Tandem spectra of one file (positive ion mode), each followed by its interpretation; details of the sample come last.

{"id": "S1", "prec_mz": 186.0757, "charge_state": "1+", "mass_to_charge": [126.0547,114.0547,85.0282,186.0759,84.0442,140.0703,140.1431,84.9595,112.0755,144.0652,98.0598,138.0548,84.0807,168.0648,115.9537,70.0651,140.1066,97.0282,122.0598,60.0446,72.0806,127.0387], "int": [100,69,59,46,41,33,33,28,20,19,18,17,15,14,14,12,12,11,11,11,9,9], "assignment": ["C6H8NO2+ (C2H4O2 lost)","C5H8NO2+ (C3H4O2 lost)","C4H5O2+ (C4H7NO2 lost)","C8H12NO4+ (precursor)","C4H6NO+ (C4H6O3 lost)","C7H10NO2+ (CH2O2 lost)","","","C6H10NO+ (C2H2O3 lost)","C6H10NO3+ (C2H2O lost)","C5H8NO+ (C3H4O3 lost)","C7H8NO2+ (CH4O2 lost)","C5H10N+ (C3H2O4 lost)","C8H10NO3+ (H2O lost)","","C4H8N+ (C4H4O4 lost)","","C5H5O2+ (C3H7NO2 lost)","C7H8NO+ (CH2O2 + H2O lost)","C2H6NO+ (C6H6O3 lost)","C4H10N+ (C4H2O4 lost)","C6H7O3+ (C2H5NO lost)"]}
-> The ion is C8H12NO4+. tR 364 s.

{"id": "S2", "prec_mz": 271.2260, "charge_state": "1+", "mass_to_charge": [81.0697,95.0854,67.0542,57.0701,109.1010,69.0699,83.0852,217.1950,55.0544,235.2050,271.2280,97.1009,91.0538,133.1013,71.0854,123.1172,206.9613,247.8707,107.0853,225.2213,205.0493,127.0388], "int": [100,95,57,56,55,54,39,37,33,31,29,26,25,24,23,22,21,15,15,15,15,14], "assignment": ["C6H9+ (C10H22O3 lost)","C7H11+ (C9H20O3 lost)","C5H7+","C4H9+","C8H13+ (C8H18O3 lost)","C5H9+","C6H11+ (C10H20O3 lost)","C16H25+ (3 H2O lost)","C4H7+","C16H27O+ (2 H2O lost)","C16H31O3+ (precursor)","C7H13+ (C9H18O3 lost)","C7H7+ (C9H24O3 lost)","C10H13+ (C6H18O3 lost)","C5H11+","C9H15+ (C7H16O3 lost)","","","C8H11+ (C8H20O3 lost)","C15H29O+ (CH2O2 lost)","",""]}
-> The ion is C16H31O3+. tR 365 s.

{"id": "S3", "prec_mz": 113.0595, "charge_state": "1+", "mass_to_charge": [113.0595,69.0335,70.0287,96.0078,70.0651,90.0006,96.0443,95.0238,53.0024], "int": [100,76,42,24,5,5,4,4,4], "assignment": ["C6H9O2+ (precursor)","C4H5O+ (C2H4O lost)","","","","","","","C3HO+ (C3H8O lost)"]}
-> The ion is C6H9O2+. tR 366 s.
Candidates for C6H10O3 [M+H-H2O]+, with the chance of each: (Hydroxyethyl)methacrylate, C=C(C)C(=O)OCCO: 49%; other: 51%

{"id": "S4", "prec_mz": 210.1121, "charge_state": "1+", "mass_to_charge": [210.1108,164.1066,192.1003,187.0175,182.0793,164.0695,81.0336,136.0746,182.1165,180.1003,186.9637,84.0438,70.0648,84.0802,94.0645,136.1111,150.0902,122.0589,80.0490,124.9676,98.0592,192.0643], "int": [100,34,18,16,15,14,11,10,10,10,10,10,9,9,9,9,9,8,8,8,7,6], "assignment": ["C11H16NO3+ (precursor)","C10H14NO+ (CH2O2 lost)","","","","C9H10NO2+ (C2H6O lost)","C5H5O+ (C6H11NO2 lost)","C8H10NO+ (C3H6O2 lost)","C10H16NO2+ (CO lost)","","","C4H6NO+ (C7H10O2 lost)","C4H8N+ (C7H8O3 lost)","C5H10N+ (C6H6O3 lost)","C6H8N+ (C5H8O3 lost)","C9H14N+ (C2H2O3 lost)","C9H12NO+ (C2H4O2 lost)","C7H8NO+ (C4H8O2 lost)","C5H6N+ (C6H10O3 lost)","","C5H8NO+ (C6H8O2 lost)",""]}
-> The ion is C11H16NO3+. tR 367 s.

{"id": "S5", "prec_mz": 246.1332, "charge_state": "1+", "mass_to_charge": [246.1333,228.1227,84.0807,156.1016,96.0808,114.0910,70.0649,176.9720,128.9503,98.0963,126.0914,81.0334,121.0641,228.1022], "int": [100,39,38,13,5,4,4,4,3,3,3,3,3,2], "assignment": ["C11H20NO5+ (precursor)","C11H18NO4+ (H2O lost)","C5H10N+ (C6H10O5 lost)","C8H14NO2+ (C3H6O3 lost)","C6H10N+ (C5H10O5 lost)","C6H12NO+ (C5H8O4 lost)","C4H8N+ (C7H12O5 lost)","","","C6H12N+ (C5H8O5 lost)","C7H12NO+ (C4H8O4 lost)","C5H5O+ (C6H15NO4 lost)","C8H9O+ (C3H11NO4 lost)",""]}
-> The ion is C11H20NO5+. tR 369 s.

{"id": "S6", "prec_mz": 295.2260, "charge_state": "1+", "mass_to_charge": [277.2157,67.0542,81.0698,95.0855,93.0698,271.8454,69.0699,295.2267,253.8807,55.0544,105.0698,55.9345,79.0541,121.1010,109.1010,197.8909,91.0540,107.0854,119.0852,83.0853,135.1168,57.0701], "int": [100,78,74,63,61,58,55,53,49,43,41,40,38,37,35,35,34,30,28,27,27,27], "assignment": ["C18H29O2+ (H2O lost)","C5H7+","C6H9+","C7H11+","C7H9+","","C5H9+","C18H31O3+ (precursor)","","C4H7+","C8H9+ (C10H22O3 lost)","","C6H7+","C9H13+ (C9H18O3 lost)","C8H13+ (C10H18O3 lost)","","C7H7+","C8H11+ (C10H20O3 lost)","C9H11+ (C9H20O3 lost)","C6H11+","C10H15+ (C8H16O3 lost)","C4H9+"]}
-> Tentative: FA 18:3;O (C18H30O3, [M+H]+). tR 374 s.

{"id": "S7", "prec_mz": 144.0653, "charge_state": "1+", "mass_to_charge": [144.0653,98.0599,98.0963,84.0443,85.0283,70.0651,84.9595,126.0546,60.0446,113.0292,84.0808,72.0807,126.0371,56.0498,55.0545,96.0441,116.0706,57.0337,102.0548,126.0911,116.9717,74.0599], "int": [100,86,78,70,54,30,19,15,15,11,10,9,8,8,8,7,6,6,5,5,4,4], "assignment": ["C6H10NO3+ (precursor)","C5H8NO+ (CH2O2 lost)","","C4H6NO+ (C2H4O2 lost)","C4H5O2+ (C2H5NO lost)","C4H8N+ (C2H2O3 lost)","","C6H8NO2+ (H2O lost)","C2H6NO+ (C4H4O2 lost)","","","C4H10N+ (C2O3 lost)","","C3H6N+ (C3H4O3 lost)","C4H7+ (C2H3NO3 lost)","C5H6NO+ (CH4O2 lost)","C5H10NO2+ (CO lost)","C3H5O+ (C3H5NO2 lost)","C4H8NO2+ (C2H2O lost)","","","C3H8NO+ (C3H2O2 lost)"]}
-> The ion is C6H10NO3+. Possibly formed in the source. tR 384 s.

{"id": "S8", "prec_mz": 84.0807, "charge_state": "1+", "mass_to_charge": [84.0807,56.0497,55.0545,67.0542], "int": [100,39,2,2], "assignment": ["C5H10N+ (precursor)","C3H6N+ (C2H4 lost)","C4H7+ (CH3N lost)","C5H7+ (NH3 lost)"]}
-> The ion is C5H10N+. tR 390 s.

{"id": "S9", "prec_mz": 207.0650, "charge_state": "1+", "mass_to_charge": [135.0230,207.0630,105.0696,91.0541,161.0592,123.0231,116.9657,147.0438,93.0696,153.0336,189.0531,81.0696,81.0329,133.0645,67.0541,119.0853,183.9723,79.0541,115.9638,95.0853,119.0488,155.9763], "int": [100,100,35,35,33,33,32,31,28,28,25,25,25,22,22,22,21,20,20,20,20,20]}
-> Unknown. tR 392 s.

{"id": "S10", "prec_mz": 246.1332, "charge_state": "1+", "mass_to_charge": [246.1334,228.1225,84.0807,156.1015,121.0645,222.9316,126.0909,96.0805,133.0075,114.0911,204.9268,200.1073,70.0650,85.0644,81.0332,84.0444,228.1442,113.0340,228.1021,69.0334,168.1017,55.9346], "int": [100,42,35,12,6,6,6,5,5,5,5,3,2,2,2,2,2,2,2,2,2,2], "assignment": ["C11H20NO5+ (precursor)","C11H18NO4+ (H2O lost)","C5H10N+ (C6H10O5 lost)","C8H14NO2+ (C3H6O3 lost)","C8H9O+ (C3H11NO4 lost)","","C7H12NO+ (C4H8O4 lost)","C6H10N+ (C5H10O5 lost)","","C6H12NO+ (C5H8O4 lost)","","","C4H8N+ (C7H12O5 lost)","C5H9O+ (C6H11NO4 lost)","C5H5O+ (C6H15NO4 lost)","C4H6NO+ (C7H14O4 lost)","","","","C4H5O+ (C7H15NO4 lost)","C9H14NO2+ (C2H6O3 lost)",""]}
-> The ion is C11H20NO5+. tR 393 s.

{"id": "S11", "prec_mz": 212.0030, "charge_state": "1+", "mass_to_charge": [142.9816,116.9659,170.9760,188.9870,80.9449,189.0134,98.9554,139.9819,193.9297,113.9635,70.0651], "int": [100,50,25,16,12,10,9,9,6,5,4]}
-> No annotation. tR 394 s.

{"id": "S12", "prec_mz": 208.0965, "charge_state": "1+", "mass_to_charge": [162.0547,184.9688,208.0947,84.9596,174.9848,162.0909,120.0806,190.0864,190.0488,161.9610,134.0962,134.0596,184.9531,148.0751,156.9740,180.1015], "int": [100,36,22,20,14,11,9,8,7,7,6,6,6,5,5,5], "assignment": ["C9H8NO2+ (C2H6O lost)","","C11H14NO3+ (precursor)","","","C10H12NO+ (CH2O2 lost)","C8H10N+ (C3H4O3 lost)","C11H12NO2+ (H2O lost)","","","C9H12N+ (C2H2O3 lost)","C8H8NO+ (C3H6O2 lost)","","C9H10NO+ (C2H4O2 lost)","","C10H14NO2+ (CO lost)"]}
-> Ion C11H14NO3+, likely [M+H]+ of C11H13NO3; structure open. tR 401 s.
Candidates for C11H13NO3 [M+H]+, with the chance of each: N-acetylphenylalanine, CC(=O)NC(Cc1ccccc1)C(=O)O: 36%; ethyl 2-acetamidobenzoate, CCOC(=O)c1ccccc1NC(C)=O: 4%; other: 60%

{"id": "S13", "prec_mz": 313.2731, "charge_state": "1+", "mass_to_charge": [313.2736,57.0701,95.0853,71.0855,81.0698,67.0543,69.0698,83.0854,91.0542,277.2163,295.2263,57.0336,109.1009,85.1011,55.0545,97.1010,93.0696,123.1165,79.0542,84.9595,105.0696,141.1270], "int": [100,60,39,37,37,22,18,17,16,15,15,14,14,12,8,7,7,6,6,6,5,5], "assignment": ["C19H37O3+ (precursor)","C4H9+","C7H11+","C5H11+","C6H9+","C5H7+","C5H9+","C6H11+","C7H7+","","","C3H5O+","C8H13+","C6H13+","C4H7+","C7H13+","C7H9+","C9H15+ (C10H22O3 lost)","C6H7+","","C8H9+","C9H17O+ (C10H20O2 lost)"]}
-> The ion is C19H37O3+. tR 404 s.

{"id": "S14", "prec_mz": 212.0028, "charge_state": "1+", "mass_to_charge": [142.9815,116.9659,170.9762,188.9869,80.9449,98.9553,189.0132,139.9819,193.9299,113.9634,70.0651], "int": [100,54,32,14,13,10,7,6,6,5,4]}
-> No annotation. tR 406 s.

{"id": "S15", "prec_mz": 117.0543, "charge_state": "1+", "mass_to_charge": [69.0335,71.0491,99.0439,117.0544,71.0684,73.0283,57.0337,53.0389,81.0335], "int": [100,47,29,18,12,11,7,6,6], "assignment": ["C4H5O+ (CH4O2 lost)","C4H7O+ (CH2O2 lost)","C5H7O2+ (H2O lost)","C5H9O3+ (precursor)","","C3H5O2+ (C2H4O lost)","C3H5O+ (C2H4O2 lost)","C4H5+ (CH2O2 + H2O lost)","C5H5O+ (2 H2O lost)"]}
-> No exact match. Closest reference: Monomethyl glutaric acid, COC(=O)CCCC(=O)O ([M+H-H2O]+ 129.0546), shifted by -12.0000 (-C). (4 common, 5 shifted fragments) That gives C5H9O3+. The link is tentative. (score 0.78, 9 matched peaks). tR 406 s.

{"id": "S16", "prec_mz": 207.0650, "charge_state": "1+", "mass_to_charge": [135.0230,207.0634,123.0230,153.0334,116.9661,91.0540,161.0020,81.0334,161.0592,105.0697,81.0698,93.0696,95.0854,80.9449,133.0070,189.0543,147.0440,119.0488,165.0546,133.0646,147.1167,67.0541], "int": [100,61,41,28,26,25,23,22,21,21,18,17,17,16,16,15,13,13,13,12,12,11], "assignment": ["","C11H11O4+ (precursor)","","","","C7H7+ (C4H4O4 lost)","","C5H5O+ (C6H6O3 lost)","C10H9O2+ (CH2O2 lost)","C8H9+ (C3H2O4 lost)","","C7H9+ (C4H2O4 lost)","","","","C11H9O3+ (H2O lost)","C9H7O2+ (C2H4O2 lost)","C8H7O+ (C3H4O3 lost)","C9H9O3+ (C2H2O lost)","C9H9O+ (C2H2O3 lost)","","C5H7+ (C6H4O4 lost)"]}
-> The ion is C11H11O4+. tR 410 s.

{"id": "S17", "prec_mz": 85.0283, "charge_state": "1+", "mass_to_charge": [85.0283,57.0337,57.0530,67.0542,55.0181,56.0497,56.9650,57.0701,71.9517], "int": [100,17,4,3,2,2,2,1,1], "assignment": ["C4H5O2+ (precursor)","C3H5O+ (CO lost)","","","C3H3O+ (CH2O lost)","","","",""]}
-> The ion is C4H5O2+. Possibly formed in the source. tR 412 s.

{"id": "S18", "prec_mz": 180.0651, "charge_state": "1+", "mass_to_charge": [108.0442,152.0703,134.0598,180.0647,120.0806,106.0650,80.0494,162.0907,79.0541,152.0161,134.0961,94.0649,121.0647,152.1064,85.0282,112.0755,69.0336,127.0387,124.0757,138.0909], "int": [100,69,41,30,28,26,15,13,10,9,7,7,7,7,6,5,5,5,4,4], "assignment": ["C6H6NO+ (C3H4O2 lost)","C8H10NO2+ (CO lost)","C8H8NO+ (CH2O2 lost)","C9H10NO3+ (precursor)","","C7H8N+ (C2H2O3 lost)","C5H6N+ (C4H4O3 lost)","","C6H7+ (C3H3NO3 lost)","","","C6H8N+ (C3H2O3 lost)","C8H9O+ (CHNO2 lost)","","C4H5O2+ (C5H5NO lost)","","C4H5O+ (C5H5NO2 lost)","C6H7O3+ (C3H3N lost)","C7H10NO+ (C2O2 lost)",""]}
-> The ion is C9H10NO3+. tR 414 s.
Candidates, with the chance of each: alapyridaine, CC(C(=O)[O-])[n+]1cc(O)ccc1CO as [M+H-H2O]+: 4%; 2-[2-formyl-5-(hydroxymethyl)pyrrol-1-yl]propanoic acid, CC(C(=O)O)n1c(C=O)ccc1CO as [M+H-H2O]+ (in silico): 4%; CC1C(=O)OCc2ccc(C=O)n21 as [M+H]+: 3%; other: 89%

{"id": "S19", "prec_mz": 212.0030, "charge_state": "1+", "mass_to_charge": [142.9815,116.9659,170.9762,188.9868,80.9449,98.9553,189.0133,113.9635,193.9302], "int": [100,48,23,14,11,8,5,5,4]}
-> Not annotated. tR 417 s.

{"id": "S20", "prec_mz": 271.2266, "charge_state": "1+", "mass_to_charge": [95.0853,170.9766,81.0698,69.0699,57.0701,67.0543,83.0855,198.9716,109.1012,55.0545,97.1010,235.2048,81.0333,217.1945,123.1166,71.0492,116.9657,121.1011,119.0851,127.0387,135.1167,147.1163], "int": [100,99,86,83,62,54,54,48,46,40,36,32,30,30,29,27,26,24,23,22,22,21], "assignment": ["C7H11+ (C9H20O3 lost)","","C6H9+ (C10H22O3 lost)","C5H9+","C4H9+","C5H7+","C6H11+ (C10H20O3 lost)","","C8H13+ (C8H18O3 lost)","C4H7+","C7H13+ (C9H18O3 lost)","C16H27O+ (2 H2O lost)","C5H5O+ (C11H26O2 lost)","C16H25+ (3 H2O lost)","C9H15+ (C7H16O3 lost)","C4H7O+","","C9H13+ (C7H18O3 lost)","C9H11+ (C7H20O3 lost)","","C10H15+ (C6H16O3 lost)","C11H15+ (C5H16O3 lost)"]}
-> The ion is C16H31O3+. tR 419 s.

{"id": "S21", "prec_mz": 255.2315, "charge_state": "1+", "mass_to_charge": [69.0698,55.0544,57.0701,81.0698,83.0853,95.0855,130.1588,67.0543,71.0855,97.1012,93.0698,219.2105,109.1013,135.1167,107.0854,121.1009,79.0540,237.2210,255.2337,127.0387,149.1324,97.0647], "int": [100,98,96,74,71,64,61,53,51,51,48,47,46,43,43,40,34,31,31,30,29,26], "assignment": ["C5H9+ (C11H22O2 lost)","C4H7+","C4H9+ (C12H22O2 lost)","C6H9+ (C10H22O2 lost)","C6H11+ (C10H20O2 lost)","C7H11+ (C9H20O2 lost)","","C5H7+ (C11H24O2 lost)","C5H11+ (C11H20O2 lost)","C7H13+ (C9H18O2 lost)","C7H9+ (C9H22O2 lost)","C16H27+ (2 H2O lost)","C8H13+ (C8H18O2 lost)","C10H15+ (C6H16O2 lost)","C8H11+ (C8H20O2 lost)","C9H13+ (C7H18O2 lost)","C6H7+ (C10H24O2 lost)","C16H29O+ (H2O lost)","C16H31O2+ (precursor)","","","C6H9O+ (C10H22O lost)"]}
-> The ion is C16H31O2+. Likely class: Fatty Acyls. tR 420 s.

{"id": "S22", "prec_mz": 115.0387, "charge_state": "1+", "mass_to_charge": [87.0439,115.0388,59.0493,69.0335,72.9370,70.0651,69.0699,97.0283,73.9376], "int": [100,87,79,22,11,10,8,7,5], "assignment": ["C4H7O2+ (CO lost)","C5H7O3+ (precursor)","C3H7O+ (C2O2 lost)","C4H5O+ (CH2O2 lost)","","","","C5H5O2+ (H2O lost)",""]}
-> The ion is C5H7O3+. Possibly formed in the source. tR 423 s.

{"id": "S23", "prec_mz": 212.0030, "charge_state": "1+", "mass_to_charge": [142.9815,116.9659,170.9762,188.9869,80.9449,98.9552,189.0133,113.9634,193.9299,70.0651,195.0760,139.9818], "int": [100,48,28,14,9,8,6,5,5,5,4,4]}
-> No annotation. tR 428 s.

{"id": "S24", "prec_mz": 207.0649, "charge_state": "1+", "mass_to_charge": [135.0230,207.0632,123.0230,161.0021,153.0333,116.9660,105.0698,133.0075,95.0855,161.0594,179.0126,81.0333,81.0698,189.0538,91.0541,93.0698,147.0439,160.9476,80.9448,67.0540,133.0643,79.0540], "int": [100,49,46,45,29,26,20,19,18,18,17,17,16,14,14,13,13,12,12,12,11,10], "assignment": ["","C11H11O4+ (precursor)","","","","","C8H9+ (C3H2O4 lost)","","","C10H9O2+ (CH2O2 lost)","","C5H5O+ (C6H6O3 lost)","","C11H9O3+ (H2O lost)","C7H7+ (C4H4O4 lost)","C7H9+ (C4H2O4 lost)","C9H7O2+ (C2H4O2 lost)","","","C5H7+ (C6H4O4 lost)","C9H9O+ (C2H2O3 lost)","C6H7+ (C5H4O4 lost)"]}
-> The ion is C11H11O4+. tR 436 s.

{"id": "S25", "prec_mz": 180.0652, "charge_state": "1+", "mass_to_charge": [108.0441,152.0702,134.0597,180.0645,120.0805,106.0649,80.0493,162.0906,79.0540,152.0162,94.0650,152.1062,121.0644,134.0959,69.0334,85.0283,127.0386], "int": [100,66,37,31,25,25,14,12,10,7,7,6,6,6,5,5,4], "assignment": ["C6H6NO+ (C3H4O2 lost)","C8H10NO2+ (CO lost)","C8H8NO+ (CH2O2 lost)","C9H10NO3+ (precursor)","","C7H8N+ (C2H2O3 lost)","C5H6N+ (C4H4O3 lost)","","C6H7+ (C3H3NO3 lost)","","C6H8N+ (C3H2O3 lost)","","C8H9O+ (CHNO2 lost)","","C4H5O+ (C5H5NO2 lost)","C4H5O2+ (C5H5NO lost)","C6H7O3+ (C3H3N lost)"]}
-> The ion is C9H10NO3+. tR 436 s.
Candidates, with the chance of each: alapyridaine, CC(C(=O)[O-])[n+]1cc(O)ccc1CO as [M+H-H2O]+: 4%; 2-[2-formyl-5-(hydroxymethyl)pyrrol-1-yl]propanoic acid, CC(C(=O)O)n1c(C=O)ccc1CO as [M+H-H2O]+ (in silico): 4%; CC1C(=O)OCc2ccc(C=O)n21 as [M+H]+: 3%; other: 89%

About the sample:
Organism or sample type: Mus musculus
MS platform: Q Exactive
This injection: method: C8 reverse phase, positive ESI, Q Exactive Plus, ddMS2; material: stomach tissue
Data set: Mice GIMap Stomach Positive
MassIVE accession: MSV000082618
